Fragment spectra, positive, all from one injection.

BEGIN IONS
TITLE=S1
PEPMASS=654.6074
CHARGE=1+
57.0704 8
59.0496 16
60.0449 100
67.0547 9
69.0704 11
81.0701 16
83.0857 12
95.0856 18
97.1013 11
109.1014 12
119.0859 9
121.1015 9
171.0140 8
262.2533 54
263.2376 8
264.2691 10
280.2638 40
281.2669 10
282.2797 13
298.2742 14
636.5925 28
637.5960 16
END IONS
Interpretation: Likely formula C40H79NO5 ([M+H]+, ion C40H80NO5+). (p = 0.98). Retention 437 s.
Fragment ions: 57.0704 C4H9+; 59.0496 C3H7O+; 60.0449 C2H6NO+; 67.0547 C5H7+; 69.0704 C5H9+; 81.0701 C6H9+; 83.0857 C6H11+; 95.0856 C7H11+; 97.1013 C7H13+; 109.1014 C8H13+; 119.0859 C9H11+; 121.1015 C9H13+; 262.2533 C18H32N+; 263.2376 C18H31O+; 264.2691 C18H34N+; 280.2638 C18H34NO+; 282.2797 C18H36NO+; 298.2742 C18H36NO2+; 636.5925 C40H78NO4+ loss of H2O

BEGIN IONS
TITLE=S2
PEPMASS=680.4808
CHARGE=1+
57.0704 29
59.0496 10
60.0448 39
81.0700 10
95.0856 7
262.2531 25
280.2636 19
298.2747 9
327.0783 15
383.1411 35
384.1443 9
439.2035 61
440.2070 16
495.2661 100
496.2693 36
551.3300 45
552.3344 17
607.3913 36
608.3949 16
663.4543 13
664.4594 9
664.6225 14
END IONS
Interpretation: Ion formula C42H67NO4P+; adduct and structure open. Likely class: Organic phosphoric acids and derivatives. (p = 0.94). Retention 460 s.
Fragment ions: 57.0704 C4H9+; 59.0496 C3H7O+; 81.0700 C6H9+; 95.0856 C7H11+; 262.2531 C18H32N+; 280.2636 C18H34NO+; 327.0783 C18H16O4P+; 383.1411 C22H24O4P+; 439.2035 C26H32O4P+; 495.2661 C30H40O4P+; 551.3300 C34H48O4P+; 607.3913 C38H56O4P+ loss of C4H11N; 663.4543 C42H64O4P+ loss of NH3

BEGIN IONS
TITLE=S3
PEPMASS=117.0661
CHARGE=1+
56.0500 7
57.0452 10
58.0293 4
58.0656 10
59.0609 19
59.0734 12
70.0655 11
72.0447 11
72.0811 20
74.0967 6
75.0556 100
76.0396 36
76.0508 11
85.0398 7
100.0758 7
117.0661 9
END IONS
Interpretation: Ion formula C4H9N2O2+; adduct and structure open. (p = 1.00). Retention 450 s.
Fragment ions: 56.0500 C3H6N+ loss of CH3NO2; 57.0452 C2H5N2+ loss of C2H4O2; 58.0293 C2H4NO+ loss of C2H5NO; 58.0656 C3H8N+ loss of CHNO2; 59.0609 C2H7N2+ loss of C2H2O2; 72.0447 C3H6NO+ loss of CH3NO; 75.0556 C2H7N2O+ loss of C2H2O; 76.0396 C2H6NO2+ loss of C2H3N; 85.0398 C3H5N2O+ loss of CH4O; 117.0661 C4H9N2O2+ (precursor)

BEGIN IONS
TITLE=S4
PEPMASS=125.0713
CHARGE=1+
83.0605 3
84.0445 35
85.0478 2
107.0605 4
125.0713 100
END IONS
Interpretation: Ion formula C6H9N2O+; adduct and structure open. (p = 1.00). Retention 460 s.
Fragment ions: 83.0605 C4H7N2+ loss of C2H2O; 84.0445 C4H6NO+ loss of C2H3N; 107.0605 C6H7N2+ loss of H2O; 125.0713 C6H9N2O+ (precursor)

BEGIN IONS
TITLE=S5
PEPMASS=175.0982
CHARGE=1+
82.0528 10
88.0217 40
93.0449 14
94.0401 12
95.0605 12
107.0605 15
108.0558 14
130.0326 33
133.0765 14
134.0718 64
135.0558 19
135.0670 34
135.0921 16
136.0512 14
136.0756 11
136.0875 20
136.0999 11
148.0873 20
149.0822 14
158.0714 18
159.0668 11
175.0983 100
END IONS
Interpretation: Ion formula C9H11N4+; adduct and structure open. (p = 0.91). Retention 426 s.
Fragment ions: 93.0449 C5H5N2+ loss of C4H6N2; 94.0401 C4H4N3+ loss of C5H7N; 95.0605 C5H7N2+ loss of C4H4N2; 107.0605 C6H7N2+ loss of C3H4N2; 108.0558 C5H6N3+ loss of C4H5N; 133.0765 C8H9N2+ loss of CH2N2; 134.0718 C7H8N3+ loss of C2H3N; 135.0670 C6H7N4+ loss of C3H4; 135.0921 C8H11N2+ loss of CN2; 136.0875 C7H10N3+ loss of C2HN; 148.0873 C8H10N3+ loss of HCN; 149.0822 C7H9N4+ loss of C2H2; 158.0714 C9H8N3+ loss of NH3; 159.0668 C8H7N4+ loss of CH4; 175.0983 C9H11N4+ (precursor)

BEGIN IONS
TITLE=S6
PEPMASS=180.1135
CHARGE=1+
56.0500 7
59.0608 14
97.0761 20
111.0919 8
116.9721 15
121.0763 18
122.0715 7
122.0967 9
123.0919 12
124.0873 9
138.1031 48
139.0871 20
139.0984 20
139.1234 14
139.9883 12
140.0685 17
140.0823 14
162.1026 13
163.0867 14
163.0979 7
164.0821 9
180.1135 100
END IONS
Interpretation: Ion formula C9H14N3O+; adduct and structure open. (p = 0.99). Retention 461 s.
Fragment ions: 56.0500 C3H6N+; 59.0608 C2H7N2+; 97.0761 C5H9N2+ loss of C4H5NO; 111.0919 C6H11N2+ loss of C3H3NO; 121.0763 C7H9N2+ loss of C2H5NO; 122.0715 C6H8N3+ loss of C3H6O; 122.0967 C8H12N+ loss of CH2N2O; 123.0919 C7H11N2+ loss of C2H3NO; 124.0873 C6H10N3+ loss of C3H4O; 138.1031 C7H12N3+ loss of C2H2O; 139.0871 C7H11N2O+ loss of C2H3N; 140.0823 C6H10N3O+ loss of C3H4; 162.1026 C9H12N3+ loss of H2O; 163.0867 C9H11N2O+ loss of NH3; 164.0821 C8H10N3O+ loss of CH4; 180.1135 C9H14N3O+ (precursor)

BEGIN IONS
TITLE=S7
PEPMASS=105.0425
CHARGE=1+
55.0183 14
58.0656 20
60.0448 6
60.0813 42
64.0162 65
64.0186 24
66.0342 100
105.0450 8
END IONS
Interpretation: Ion formula C4H6N2Na+; adduct and structure open. Another ion of the same compound would help confirm this. (p = 0.97). Retention 441 s.
Fragment ions: 64.0162 C2H3NNa+ loss of C2H3N; 64.0186 C4H2N+ loss of H4NNa; 66.0342 C4H4N+ loss of H2NNa

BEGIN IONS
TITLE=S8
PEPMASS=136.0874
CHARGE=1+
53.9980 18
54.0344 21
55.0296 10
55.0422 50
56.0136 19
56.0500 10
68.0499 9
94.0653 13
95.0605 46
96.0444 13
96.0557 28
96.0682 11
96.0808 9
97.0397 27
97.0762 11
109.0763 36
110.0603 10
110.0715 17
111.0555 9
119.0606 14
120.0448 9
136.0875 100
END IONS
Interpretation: Ion formula C7H10N3+; adduct and structure open. (p = 0.93). Retention 438 s.
Fragment ions: 54.0344 C3H4N+ loss of C4H6N2; 55.0296 C2H3N2+ loss of C5H7N; 56.0500 C3H6N+ loss of C4H4N2; 68.0499 C4H6N+ loss of C3H4N2; 94.0653 C6H8N+ loss of CH2N2; 95.0605 C5H7N2+ loss of C2H3N; 96.0557 C4H6N3+ loss of C3H4; 96.0808 C6H10N+ loss of CN2; 97.0762 C5H9N2+ loss of C2HN; 109.0763 C6H9N2+ loss of HCN; 110.0715 C5H8N3+ loss of C2H2; 119.0606 C7H7N2+ loss of NH3; 136.0875 C7H10N3+ (precursor)

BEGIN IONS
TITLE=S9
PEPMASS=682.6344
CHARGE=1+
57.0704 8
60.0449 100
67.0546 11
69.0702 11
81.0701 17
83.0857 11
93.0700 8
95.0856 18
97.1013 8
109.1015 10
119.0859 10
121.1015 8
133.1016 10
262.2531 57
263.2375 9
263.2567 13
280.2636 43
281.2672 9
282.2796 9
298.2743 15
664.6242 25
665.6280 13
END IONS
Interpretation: Likely formula C42H83NO5 ([M+H]+, ion C42H84NO5+). (p = 0.99). Retention 458 s.
Fragment ions: 57.0704 C4H9+; 60.0449 C2H6NO+; 67.0546 C5H7+; 69.0702 C5H9+; 81.0701 C6H9+; 83.0857 C6H11+; 93.0700 C7H9+; 95.0856 C7H11+; 97.1013 C7H13+; 109.1015 C8H13+; 119.0859 C9H11+; 121.1015 C9H13+; 133.1016 C10H13+; 262.2531 C18H32N+; 263.2375 C18H31O+; 280.2636 C18H34NO+; 282.2796 C18H36NO+; 298.2743 C18H36NO2+; 664.6242 C42H82NO4+ loss of H2O

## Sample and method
Mass spectrometer: Q-Exactive
Run type: blank
Project: assorted dataset
Accession: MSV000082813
